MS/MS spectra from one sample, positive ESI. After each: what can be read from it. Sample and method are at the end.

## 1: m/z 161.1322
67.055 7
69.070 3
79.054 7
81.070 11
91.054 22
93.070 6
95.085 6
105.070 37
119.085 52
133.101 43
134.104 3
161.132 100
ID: Ion formula C12H17+; adduct and structure open. Retention time: 7.2 min.
Annotated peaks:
m/z 161.132 C12H17+ (precursor)
m/z 133.101 C10H13+ loss of C2H4
m/z 119.085 C9H11+ loss of C3H6
m/z 105.070 C8H9+ loss of C4H8
m/z 95.085 C7H11+ loss of C5H6
m/z 93.070 C7H9+ loss of C5H8
m/z 91.054 C7H7+ loss of C5H10
m/z 81.070 C6H9+ loss of C6H8
m/z 79.054 C6H7+ loss of C6H10
m/z 69.070 C5H9+ loss of C7H8
m/z 67.055 C5H7+ loss of C7H10

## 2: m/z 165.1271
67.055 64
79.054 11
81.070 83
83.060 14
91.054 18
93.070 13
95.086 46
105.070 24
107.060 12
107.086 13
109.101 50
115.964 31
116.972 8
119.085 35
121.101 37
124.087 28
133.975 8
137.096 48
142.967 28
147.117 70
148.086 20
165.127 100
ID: Ion formula C11H17O+; adduct and structure open. Retention time: 7.2 min.
Annotated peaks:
m/z 165.127 C11H17O+ (precursor)
m/z 147.117 C11H15+ loss of H2O
m/z 137.096 C9H13O+ loss of C2H4
m/z 121.101 C9H13+ loss of C2H4O
m/z 119.085 C9H11+ loss of C2H6O
m/z 109.101 C8H13+ loss of C3H4O
m/z 107.086 C8H11+ loss of C3H6O
m/z 105.070 C8H9+ loss of C3H8O
m/z 95.086 C7H11+ loss of C4H6O
m/z 93.070 C7H9+ loss of C4H8O
m/z 91.054 C7H7+ loss of C4H10O
m/z 81.070 C6H9+ loss of C5H8O
m/z 79.054 C6H7+ loss of C5H10O
m/z 67.055 C5H7+ loss of C6H10O

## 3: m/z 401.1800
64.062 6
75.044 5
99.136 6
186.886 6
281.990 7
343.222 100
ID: Unassigned. Retention time: 7.2 min.

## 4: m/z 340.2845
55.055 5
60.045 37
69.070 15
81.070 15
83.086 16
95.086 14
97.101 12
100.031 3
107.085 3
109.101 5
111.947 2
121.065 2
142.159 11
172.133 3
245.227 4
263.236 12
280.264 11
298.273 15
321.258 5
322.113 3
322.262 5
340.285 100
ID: Ion formula C20H38NO3+; adduct and structure open. Retention time: 7.2 min.
Annotated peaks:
m/z 340.285 C20H38NO3+ (precursor)
m/z 298.273 C18H36NO2+ loss of C2H2O
m/z 263.236 C18H31O+ loss of C2H7NO2
m/z 245.227 C18H29+ loss of C2H9NO3
m/z 172.133 C9H18NO2+
m/z 142.159 C9H20N+
m/z 121.065 C8H9O+
m/z 109.101 C8H13+
m/z 107.085 C8H11+
m/z 97.101 C7H13+
m/z 95.086 C7H11+
m/z 83.086 C6H11+
m/z 81.070 C6H9+
m/z 69.070 C5H9+
m/z 60.045 C2H6NO+
m/z 55.055 C4H7+

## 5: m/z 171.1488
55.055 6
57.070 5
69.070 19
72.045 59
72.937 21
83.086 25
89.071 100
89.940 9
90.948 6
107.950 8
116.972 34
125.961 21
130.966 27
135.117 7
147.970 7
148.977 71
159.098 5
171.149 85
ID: Likely formula C9H18N2O ([M+H]+, ion C9H19N2O+). Retention time: 7.2 min.
Annotated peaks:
m/z 171.149 C9H19N2O+ (precursor)
m/z 89.071 C3H9N2O+ loss of C6H10
m/z 83.086 C6H11+ loss of C3H8N2O
m/z 72.045 C3H6NO+ loss of C6H13N
m/z 69.070 C5H9+
m/z 57.070 C4H9+
m/z 55.055 C4H7+
Ranked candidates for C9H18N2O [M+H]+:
3-Cyclohexyl-1,1-dimethylurea, CN(C)C(=O)NC1CCCCC1 0.46
something else 0.54

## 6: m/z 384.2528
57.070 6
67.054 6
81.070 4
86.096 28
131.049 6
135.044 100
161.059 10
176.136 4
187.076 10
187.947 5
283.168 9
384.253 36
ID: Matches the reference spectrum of guineensine. Formula C24H33NO3, ion [M+H]+, structure CC(C)CNC(=O)C=CC=CCCCCCCC=Cc1ccc2c(c1)OCO2. Chain isomers are possible. Retention time: 7.3 min.
Annotated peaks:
m/z 384.253 C24H34NO3+ (precursor)
m/z 283.168 C19H23O2+
m/z 187.076 C12H11O2+
m/z 161.059 C10H9O2+
m/z 135.044 C8H7O2+
m/z 131.049 C9H7O+
m/z 86.096 C5H12N+
m/z 67.054 C5H7+
m/z 57.070 C4H9+

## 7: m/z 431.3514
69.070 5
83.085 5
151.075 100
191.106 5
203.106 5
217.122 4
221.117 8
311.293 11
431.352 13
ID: Ion formula C28H47O3+; adduct and structure open. Likely class: Prenol lipids. Retention time: 7.3 min.
Annotated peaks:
m/z 431.352 C28H47O3+ (precursor)
m/z 311.293 C20H39O2+
m/z 221.117 C13H17O3+
m/z 217.122 C14H17O2+
m/z 203.106 C13H15O2+
m/z 191.106 C12H15O2+
m/z 151.075 C9H11O2+
m/z 83.085 C6H11+
m/z 69.070 C5H9+

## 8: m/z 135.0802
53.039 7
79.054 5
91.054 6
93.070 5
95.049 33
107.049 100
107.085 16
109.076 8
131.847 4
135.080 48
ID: Ion formula C9H11O+; adduct and structure open. Retention time: 7.4 min.
Annotated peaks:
m/z 135.080 C9H11O+ (precursor)
m/z 107.085 C8H11+ loss of CO
m/z 107.049 C7H7O+ loss of C2H4
m/z 95.049 C6H7O+ loss of C3H4
m/z 93.070 C7H9+ loss of C2H2O
m/z 91.054 C7H7+ loss of C2H4O
m/z 79.054 C6H7+ loss of C3H4O
m/z 53.039 C4H5+ loss of C5H6O

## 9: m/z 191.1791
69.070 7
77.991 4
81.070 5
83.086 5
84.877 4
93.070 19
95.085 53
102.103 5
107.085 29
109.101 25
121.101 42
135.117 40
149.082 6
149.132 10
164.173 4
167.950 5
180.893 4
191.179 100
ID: Ion formula C14H23+; adduct and structure open. Retention time: 7.5 min.
Annotated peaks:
m/z 191.179 C14H23+ (precursor)
m/z 149.132 C11H17+ loss of C3H6
m/z 135.117 C10H15+ loss of C4H8
m/z 121.101 C9H13+ loss of C5H10
m/z 109.101 C8H13+ loss of C6H10
m/z 107.085 C8H11+ loss of C6H12
m/z 95.085 C7H11+ loss of C7H12
m/z 93.070 C7H9+ loss of C7H14
m/z 83.086 C6H11+
m/z 81.070 C6H9+
m/z 69.070 C5H9+

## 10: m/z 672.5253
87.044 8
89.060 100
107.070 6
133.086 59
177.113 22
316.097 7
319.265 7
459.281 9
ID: Likely formula C34H70O11 ([M+NH4]+, ion C34H74NO11+). Likely class: Organooxygen compounds. Retention time: 7.6 min.
Annotated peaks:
m/z 459.281 C20H43O11+
m/z 177.113 C8H17O4+
m/z 133.086 C6H13O3+
m/z 107.070 C4H11O3+
m/z 89.060 C4H9O2+
m/z 87.044 C4H7O2+
Ranked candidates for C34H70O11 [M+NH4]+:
CCCCCCCCCCCCCCOCCOCCOCCOCCOCCOCCOCCOCCOCCOCCO 0.28
CCCCCCCCCCCCC(C)OCCOCCOCCOCCOCCOCCOCCOCCOCCOCCO (in silico) 0.05
something else 0.67

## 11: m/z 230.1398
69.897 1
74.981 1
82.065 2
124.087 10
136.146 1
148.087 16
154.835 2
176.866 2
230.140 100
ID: Ion formula C12H16N5+; adduct and structure open. Retention time: 7.8 min.
Annotated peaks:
m/z 230.140 C12H16N5+ (precursor)
m/z 148.087 C8H10N3+ loss of C4H6N2
m/z 124.087 C6H10N3+
m/z 82.065 C5H8N+

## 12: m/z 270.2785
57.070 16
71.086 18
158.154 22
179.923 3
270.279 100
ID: Likely formula C17H35NO ([M+H]+, ion C17H36NO+). Retention time: 7.8 min.
Annotated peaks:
m/z 270.279 C17H36NO+ (precursor)
m/z 158.154 C9H20NO+
m/z 71.086 C5H11+
m/z 57.070 C4H9+
Ranked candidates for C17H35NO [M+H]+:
N,N-bis(2-ethylhexyl)formamide, CCCCC(CC)CN(C=O)CC(CC)CCCC 0.28
N,N-dioctylformamide, CCCCCCCCN(C=O)CCCCCCCC 0.06
N-octylnonanamide, CCCCCCCCNC(=O)CCCCCCCC 0.04
something else 0.62

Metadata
Organism or sample type: Homo sapiens
Mass spectrometer: Q Exactive
Run details: material: stool; time: visit 2; treatment: sleep restriction/sleep loss; extract: ethanol-water (9:1); method: C18 reverse phase, positive mode, Q Exactive
Title: ONR Primary - Stool
